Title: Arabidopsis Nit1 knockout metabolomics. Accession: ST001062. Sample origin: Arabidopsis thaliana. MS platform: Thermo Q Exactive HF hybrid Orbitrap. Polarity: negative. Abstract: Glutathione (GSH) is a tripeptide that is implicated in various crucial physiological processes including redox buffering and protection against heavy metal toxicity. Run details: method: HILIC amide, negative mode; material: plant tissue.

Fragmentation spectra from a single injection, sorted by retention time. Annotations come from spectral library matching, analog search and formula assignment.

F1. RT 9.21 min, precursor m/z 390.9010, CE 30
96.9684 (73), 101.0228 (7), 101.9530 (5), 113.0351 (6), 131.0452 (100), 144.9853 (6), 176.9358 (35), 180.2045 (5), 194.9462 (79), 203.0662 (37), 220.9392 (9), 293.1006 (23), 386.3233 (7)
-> No annotation.

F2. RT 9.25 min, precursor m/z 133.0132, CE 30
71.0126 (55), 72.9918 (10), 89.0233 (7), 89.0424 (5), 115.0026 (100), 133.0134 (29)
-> The ion is C4H5O5-.
Peak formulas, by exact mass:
- 71.0126: C3H3O2- (loss of CH2O3)
- 72.9918: C2HO3- (loss of C2H4O2)
- 89.0233: C3H5O3- (loss of CO2)
- 115.0026: C4H3O4- (loss of H2O)
- 133.0134: C4H5O5- (precursor)

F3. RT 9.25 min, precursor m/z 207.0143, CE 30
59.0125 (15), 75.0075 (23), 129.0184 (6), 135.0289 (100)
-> Likely formula C6H8O8 ([M-H]-, ion C6H7O8-).
Peak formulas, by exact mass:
- 59.0125: C2H3O2-
- 75.0075: C2H3O3-
- 129.0184: C5H5O4- (loss of CH2O4)
- 135.0289: C4H7O5- (loss of C2O3)
Ranked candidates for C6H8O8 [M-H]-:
- 3,4-dihydroxy-2-oxalooxybutanoic acid, O=C(O)C(=O)OC(C(=O)O)C(O)CO 29%
- none of these 71%

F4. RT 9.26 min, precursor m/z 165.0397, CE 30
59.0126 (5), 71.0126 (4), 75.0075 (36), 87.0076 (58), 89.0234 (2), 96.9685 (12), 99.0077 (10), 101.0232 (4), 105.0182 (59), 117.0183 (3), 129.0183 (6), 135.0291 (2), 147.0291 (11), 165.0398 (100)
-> The ion is C5H9O6-. Likely class: Organooxygen compounds.
Peak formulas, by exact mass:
- 59.0126: C2H3O2-
- 71.0126: C3H3O2- (loss of C2H6O4)
- 75.0075: C2H3O3- (loss of C3H6O3)
- 87.0076: C3H3O3- (loss of C2H6O3)
- 89.0234: C3H5O3- (loss of C2H4O3)
- 99.0077: C4H3O3- (loss of CH6O3)
- 101.0232: C4H5O3- (loss of CH2O2 + H2O)
- 105.0182: C3H5O4- (loss of C2H4O2)
- 117.0183: C4H5O4- (loss of CH4O2)
- 129.0183: C5H5O4- (loss of 2 H2O)
- 135.0291: C4H7O5- (loss of CH2O)
- 147.0291: C5H7O5- (loss of H2O)
- 165.0398: C5H9O6- (precursor)

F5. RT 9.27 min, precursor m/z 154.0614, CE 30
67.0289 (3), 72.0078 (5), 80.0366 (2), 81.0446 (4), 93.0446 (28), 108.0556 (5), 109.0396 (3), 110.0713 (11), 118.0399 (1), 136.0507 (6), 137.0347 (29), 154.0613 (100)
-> Neutral formula C6H9N3O2 ([M-H]-); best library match histidine, SMILES NC(Cc1cnc[nH]1)C(=O)O. Isomers are not excluded. Compound class: Organic acids and derivatives / Carboxylic acids and derivatives.
Peak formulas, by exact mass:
- 67.0289: C3H3N2- (loss of C3H5NO2)
- 72.0078: C2H2NO2- (loss of C4H6N2)
- 81.0446: C4H5N2- (loss of C2H3NO2)
- 93.0446: C5H5N2- (loss of CH3NO2)
- 108.0556: C5H6N3- (loss of CH2O2)
- 109.0396: C5H5N2O- (loss of CH3NO)
- 110.0713: C5H8N3- (loss of CO2)
- 118.0399: C6H4N3- (loss of 2 H2O)
- 136.0507: C6H6N3O- (loss of H2O)
- 137.0347: C6H5N2O2- (loss of NH3)
- 154.0613: C6H8N3O2- (precursor)

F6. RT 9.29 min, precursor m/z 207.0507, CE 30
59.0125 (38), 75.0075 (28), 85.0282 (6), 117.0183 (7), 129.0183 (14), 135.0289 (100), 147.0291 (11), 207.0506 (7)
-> The ion is C7H11O7-.
Peak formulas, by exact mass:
- 59.0125: C2H3O2-
- 75.0075: C2H3O3-
- 85.0282: C4H5O2-
- 117.0183: C4H5O4- (loss of C3H6O3)
- 129.0183: C5H5O4- (loss of C2H6O3)
- 135.0289: C4H7O5- (loss of C3H4O2)
- 147.0291: C5H7O5- (loss of C2H4O2)
- 207.0506: C7H11O7- (precursor)

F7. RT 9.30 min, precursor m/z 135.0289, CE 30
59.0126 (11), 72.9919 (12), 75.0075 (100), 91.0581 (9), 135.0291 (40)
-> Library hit: Threonic acid; C4H8O5; [M-H]-; O=C(O)C(O)C(O)CO. Compound class: Organic oxygen compounds / Organooxygen compounds. Possibly an in-source product of F3.
Peak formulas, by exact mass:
- 59.0126: C2H3O2- acetate or sugar cross-ring ion
- 72.9919: C2HO3- (loss of C2H6O2)
- 75.0075: C2H3O3- (loss of C2H4O2)
- 135.0291: C4H7O5- (precursor)

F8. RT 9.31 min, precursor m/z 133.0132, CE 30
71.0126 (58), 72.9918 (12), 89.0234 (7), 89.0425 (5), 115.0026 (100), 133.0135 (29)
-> The ion is C4H5O5-.
Peak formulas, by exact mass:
- 71.0126: C3H3O2- (loss of CH2O3)
- 72.9918: C2HO3- (loss of C2H4O2)
- 89.0234: C3H5O3- (loss of CO2)
- 115.0026: C4H3O4- (loss of H2O)
- 133.0135: C4H5O5- (precursor)

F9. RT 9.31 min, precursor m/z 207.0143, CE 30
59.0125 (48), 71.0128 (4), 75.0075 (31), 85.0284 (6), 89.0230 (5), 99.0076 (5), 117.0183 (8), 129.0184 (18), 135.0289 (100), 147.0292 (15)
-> Likely formula C6H8O8 ([M-H]-, ion C6H7O8-).
Peak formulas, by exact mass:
- 59.0125: C2H3O2-
- 71.0128: C3H3O2-
- 75.0075: C2H3O3-
- 85.0284: C4H5O2-
- 89.0230: C3H5O3-
- 99.0076: C4H3O3-
- 117.0183: C4H5O4- (loss of C2H2O4)
- 129.0184: C5H5O4- (loss of CH2O4)
- 135.0289: C4H7O5- (loss of C2O3)
Ranked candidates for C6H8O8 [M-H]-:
- 3,4-dihydroxy-2-oxalooxybutanoic acid, O=C(O)C(=O)OC(C(=O)O)C(O)CO 29%
- none of these 71%

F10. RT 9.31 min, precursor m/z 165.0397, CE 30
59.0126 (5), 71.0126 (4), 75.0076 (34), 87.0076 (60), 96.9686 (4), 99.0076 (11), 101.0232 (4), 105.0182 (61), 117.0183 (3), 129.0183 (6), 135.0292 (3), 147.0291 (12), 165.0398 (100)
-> The ion is C5H9O6-. Likely class: Organooxygen compounds.
Peak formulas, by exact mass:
- 59.0126: C2H3O2-
- 71.0126: C3H3O2- (loss of C2H6O4)
- 75.0076: C2H3O3- (loss of C3H6O3)
- 87.0076: C3H3O3- (loss of C2H6O3)
- 99.0076: C4H3O3- (loss of CH6O3)
- 101.0232: C4H5O3- (loss of CH2O2 + H2O)
- 105.0182: C3H5O4- (loss of C2H4O2)
- 117.0183: C4H5O4- (loss of CH4O2)
- 129.0183: C5H5O4- (loss of 2 H2O)
- 135.0292: C4H7O5- (loss of CH2O)
- 147.0291: C5H7O5- (loss of H2O)
- 165.0398: C5H9O6- (precursor)

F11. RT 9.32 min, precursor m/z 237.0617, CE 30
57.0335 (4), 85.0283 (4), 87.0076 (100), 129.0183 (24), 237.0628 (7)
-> The ion is C8H13O8-.
Peak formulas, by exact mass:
- 57.0335: C3H5O-
- 85.0283: C4H5O2-
- 87.0076: C3H3O3-
- 129.0183: C5H5O4-

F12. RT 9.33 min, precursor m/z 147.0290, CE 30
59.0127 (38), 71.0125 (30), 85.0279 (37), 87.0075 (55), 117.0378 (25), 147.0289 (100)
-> The ion is C5H7O5-.
Peak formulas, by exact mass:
- 59.0127: C2H3O2- (loss of C3H4O3)
- 71.0125: C3H3O2- (loss of C2H4O3)
- 85.0279: C4H5O2- (loss of CH2O3)
- 87.0075: C3H3O3- (loss of C2H4O2)
- 147.0289: C5H7O5- (precursor)

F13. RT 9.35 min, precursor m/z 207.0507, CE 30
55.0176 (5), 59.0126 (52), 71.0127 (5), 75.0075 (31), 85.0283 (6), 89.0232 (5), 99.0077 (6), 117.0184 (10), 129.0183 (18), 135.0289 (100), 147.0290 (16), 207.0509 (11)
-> The ion is C7H11O7-.
Peak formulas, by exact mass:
- 55.0176: C3H3O-
- 59.0126: C2H3O2-
- 71.0127: C3H3O2-
- 75.0075: C2H3O3-
- 85.0283: C4H5O2-
- 89.0232: C3H5O3-
- 99.0077: C4H3O3-
- 117.0184: C4H5O4- (loss of C3H6O3)
- 129.0183: C5H5O4- (loss of C2H6O3)
- 135.0289: C4H7O5- (loss of C3H4O2)
- 147.0290: C5H7O5- (loss of C2H4O2)
- 207.0509: C7H11O7- (precursor)

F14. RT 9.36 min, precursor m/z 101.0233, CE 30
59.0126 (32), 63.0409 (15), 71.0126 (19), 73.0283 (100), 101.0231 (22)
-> The ion is C4H5O3-.
Peak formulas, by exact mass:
- 59.0126: C2H3O2- (loss of C2H2O)
- 71.0126: C3H3O2- (loss of CH2O)
- 73.0283: C3H5O2- (loss of CO)
- 101.0231: C4H5O3- (precursor)

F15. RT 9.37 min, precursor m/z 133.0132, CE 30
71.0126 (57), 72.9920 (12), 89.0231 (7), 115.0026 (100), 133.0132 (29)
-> The ion is C4H5O5-.
Peak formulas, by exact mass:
- 71.0126: C3H3O2- (loss of CH2O3)
- 72.9920: C2HO3- (loss of C2H4O2)
- 89.0231: C3H5O3- (loss of CO2)
- 115.0026: C4H3O4- (loss of H2O)
- 133.0132: C4H5O5- (precursor)

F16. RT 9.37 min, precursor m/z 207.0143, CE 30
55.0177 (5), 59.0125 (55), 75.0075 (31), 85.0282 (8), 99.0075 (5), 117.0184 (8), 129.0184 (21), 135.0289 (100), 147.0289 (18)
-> Likely formula C6H8O8 ([M-H]-, ion C6H7O8-).
Peak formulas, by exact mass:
- 55.0177: C3H3O-
- 59.0125: C2H3O2-
- 75.0075: C2H3O3-
- 85.0282: C4H5O2-
- 99.0075: C4H3O3-
- 117.0184: C4H5O4- (loss of C2H2O4)
- 129.0184: C5H5O4- (loss of CH2O4)
- 135.0289: C4H7O5- (loss of C2O3)
Ranked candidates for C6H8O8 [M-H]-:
- 3,4-dihydroxy-2-oxalooxybutanoic acid, O=C(O)C(=O)OC(C(=O)O)C(O)CO 29%
- none of these 71%

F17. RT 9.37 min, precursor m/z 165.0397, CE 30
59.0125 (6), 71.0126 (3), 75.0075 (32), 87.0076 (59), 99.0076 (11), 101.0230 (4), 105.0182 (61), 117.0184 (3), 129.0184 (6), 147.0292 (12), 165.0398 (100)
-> The ion is C5H9O6-. Likely class: Organooxygen compounds.
Peak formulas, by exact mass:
- 59.0125: C2H3O2-
- 71.0126: C3H3O2- (loss of C2H6O4)
- 75.0075: C2H3O3- (loss of C3H6O3)
- 87.0076: C3H3O3- (loss of C2H6O3)
- 99.0076: C4H3O3- (loss of CH6O3)
- 101.0230: C4H5O3- (loss of CH2O2 + H2O)
- 105.0182: C3H5O4- (loss of C2H4O2)
- 117.0184: C4H5O4- (loss of CH4O2)
- 129.0184: C5H5O4- (loss of 2 H2O)
- 147.0292: C5H7O5- (loss of H2O)
- 165.0398: C5H9O6- (precursor)

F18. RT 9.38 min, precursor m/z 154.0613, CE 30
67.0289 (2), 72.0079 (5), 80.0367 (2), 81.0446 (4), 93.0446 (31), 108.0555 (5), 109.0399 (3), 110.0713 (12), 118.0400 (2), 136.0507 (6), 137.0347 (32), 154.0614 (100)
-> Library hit: histidine; C6H9N3O2; [M-H]-; NC(Cc1cnc[nH]1)C(=O)O. (Organic acids and derivatives > Carboxylic acids and derivatives).
Peak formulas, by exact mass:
- 67.0289: C3H3N2- (loss of C3H5NO2)
- 72.0079: C2H2NO2- (loss of C4H6N2)
- 81.0446: C4H5N2- (loss of C2H3NO2)
- 93.0446: C5H5N2- (loss of CH3NO2)
- 108.0555: C5H6N3- (loss of CH2O2)
- 109.0399: C5H5N2O- (loss of CH3NO)
- 110.0713: C5H8N3- (loss of CO2)
- 118.0400: C6H4N3- (loss of 2 H2O)
- 136.0507: C6H6N3O- (loss of H2O)
- 137.0347: C6H5N2O2- (loss of NH3)
- 154.0614: C6H8N3O2- (precursor)

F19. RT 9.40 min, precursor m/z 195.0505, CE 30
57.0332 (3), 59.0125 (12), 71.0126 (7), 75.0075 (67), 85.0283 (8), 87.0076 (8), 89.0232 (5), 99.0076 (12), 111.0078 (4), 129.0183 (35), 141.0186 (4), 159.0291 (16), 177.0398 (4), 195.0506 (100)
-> [M-H]- of C6H12O7. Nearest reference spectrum Gluconic acid, O=C(O)C(O)C(O)C(O)C(O)CO; the fit is partial, so an isomer is as likely. Belongs to Organic oxygen compounds / Organooxygen compounds.
Peak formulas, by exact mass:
- 57.0332: C3H5O-
- 59.0125: C2H3O2-
- 71.0126: C3H3O2-
- 75.0075: C2H3O3-
- 85.0283: C4H5O2-
- 87.0076: C3H3O3-
- 89.0232: C3H5O3-
- 99.0076: C4H3O3- (loss of C2H8O4)
- 111.0078: C5H3O3- (loss of CH8O4)
- 129.0183: C5H5O4- (loss of CH6O3)
- 141.0186: C6H5O4- (loss of 3 H2O)
- 159.0291: C6H7O5- (loss of 2 H2O)
- 177.0398: C6H9O6- (loss of H2O)
- 195.0506: C6H11O7- (precursor)

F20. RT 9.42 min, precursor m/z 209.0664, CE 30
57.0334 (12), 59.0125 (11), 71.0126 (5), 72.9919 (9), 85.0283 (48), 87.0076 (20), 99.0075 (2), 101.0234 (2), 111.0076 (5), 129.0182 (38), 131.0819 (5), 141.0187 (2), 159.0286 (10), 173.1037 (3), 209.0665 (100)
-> The ion is C7H13O7-.
Peak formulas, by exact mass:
- 57.0334: C3H5O-
- 59.0125: C2H3O2-
- 71.0126: C3H3O2-
- 72.9919: C2HO3-
- 85.0283: C4H5O2-
- 87.0076: C3H3O3-
- 99.0075: C4H3O3-
- 101.0234: C4H5O3-
- 111.0076: C5H3O3- (loss of C2H10O4)
- 129.0182: C5H5O4- (loss of C2H8O3)
- 141.0187: C6H5O4- (loss of CH8O3)
- 159.0286: C6H7O5- (loss of CH6O2)
- 209.0665: C7H13O7- (precursor)
